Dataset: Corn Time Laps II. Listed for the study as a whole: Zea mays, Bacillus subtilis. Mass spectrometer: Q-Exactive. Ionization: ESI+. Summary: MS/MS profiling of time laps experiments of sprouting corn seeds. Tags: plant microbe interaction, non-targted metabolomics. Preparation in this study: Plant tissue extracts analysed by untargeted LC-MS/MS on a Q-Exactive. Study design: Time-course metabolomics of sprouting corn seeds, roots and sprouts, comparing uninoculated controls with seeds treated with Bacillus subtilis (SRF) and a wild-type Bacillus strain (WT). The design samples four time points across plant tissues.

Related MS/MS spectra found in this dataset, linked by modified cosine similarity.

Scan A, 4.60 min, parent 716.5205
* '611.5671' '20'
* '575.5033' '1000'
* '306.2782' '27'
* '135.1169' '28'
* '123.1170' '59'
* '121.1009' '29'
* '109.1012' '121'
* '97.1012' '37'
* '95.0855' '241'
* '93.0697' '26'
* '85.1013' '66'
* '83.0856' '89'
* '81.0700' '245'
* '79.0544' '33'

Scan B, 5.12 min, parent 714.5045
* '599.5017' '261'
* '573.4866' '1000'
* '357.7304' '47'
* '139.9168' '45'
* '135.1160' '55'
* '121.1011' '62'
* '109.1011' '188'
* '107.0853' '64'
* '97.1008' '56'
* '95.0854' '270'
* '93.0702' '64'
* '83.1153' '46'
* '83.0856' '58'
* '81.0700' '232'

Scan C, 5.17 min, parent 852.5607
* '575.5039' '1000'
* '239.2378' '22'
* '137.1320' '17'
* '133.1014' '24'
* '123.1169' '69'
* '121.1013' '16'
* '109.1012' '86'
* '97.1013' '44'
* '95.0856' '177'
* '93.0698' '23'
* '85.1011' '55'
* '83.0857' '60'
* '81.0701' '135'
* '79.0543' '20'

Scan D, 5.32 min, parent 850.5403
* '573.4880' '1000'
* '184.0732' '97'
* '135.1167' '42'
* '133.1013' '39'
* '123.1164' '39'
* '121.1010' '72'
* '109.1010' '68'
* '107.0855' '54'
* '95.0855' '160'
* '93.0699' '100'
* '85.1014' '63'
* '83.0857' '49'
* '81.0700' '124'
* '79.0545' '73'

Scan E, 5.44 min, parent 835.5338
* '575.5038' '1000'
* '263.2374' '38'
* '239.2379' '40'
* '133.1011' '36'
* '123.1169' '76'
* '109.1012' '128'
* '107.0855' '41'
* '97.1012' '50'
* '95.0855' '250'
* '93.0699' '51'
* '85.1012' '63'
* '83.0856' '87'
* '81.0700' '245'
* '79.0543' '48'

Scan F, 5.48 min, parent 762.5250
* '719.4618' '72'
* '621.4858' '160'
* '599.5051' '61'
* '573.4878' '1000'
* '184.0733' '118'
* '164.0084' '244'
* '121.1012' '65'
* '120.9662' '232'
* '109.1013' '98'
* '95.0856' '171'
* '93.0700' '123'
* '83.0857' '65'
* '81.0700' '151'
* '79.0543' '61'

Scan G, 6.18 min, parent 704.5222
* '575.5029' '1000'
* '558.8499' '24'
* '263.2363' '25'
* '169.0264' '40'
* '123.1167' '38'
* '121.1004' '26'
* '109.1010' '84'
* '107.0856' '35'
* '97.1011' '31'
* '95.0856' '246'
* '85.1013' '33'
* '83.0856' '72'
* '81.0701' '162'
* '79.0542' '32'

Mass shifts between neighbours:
E to C: +17.0269, +H3N
D to C: +2.0204, +H2
A to C: +136.0402, +C4H8O5
G to C: +148.0385, +C5H8O5
F to D: +88.0153, +C3H4O3
B to A: +2.0161, +H2

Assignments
E: Ion C43H80O13P+, likely [M+H]+ of C43H79O13P; structure open.
C: Fragments are those of a phosphatidylinositol. Mass fits PI 34:2, C43H79O13P, as [M+NH4]+. Only the total of carbons and double bonds is known.
D: Peaks explained: 573.4880 C37H65O4+, 95.0855 C7H11+, 81.0700 C6H9+. Lipid: PI 34:3 (C43H77O13P, [M+NH4]+). Only the total of carbons and double bonds is known.
A: Fragments: 575.5033 C37H67O4+, 109.1012 C8H13+, 95.0855 C7H11+, 81.0700 C6H9+. [M+H]+ of PE 34:2, C39H74NO8P (rule-based lipid annotation).
G: Composition C38H75NO8P+; not identified further.
F: Fragments are those of a phosphatidylglycerol (or its isomer BMP). Mass fits PG 34:3, C40H73O10P, as [M+NH4]+.
B: Assigned ions: 573.4866 C37H65O4+, 95.0854 C7H11+. Fragments are those of a phosphatidylethanolamine. Mass fits PE 34:3, C39H72NO8P, as [M+H]+.
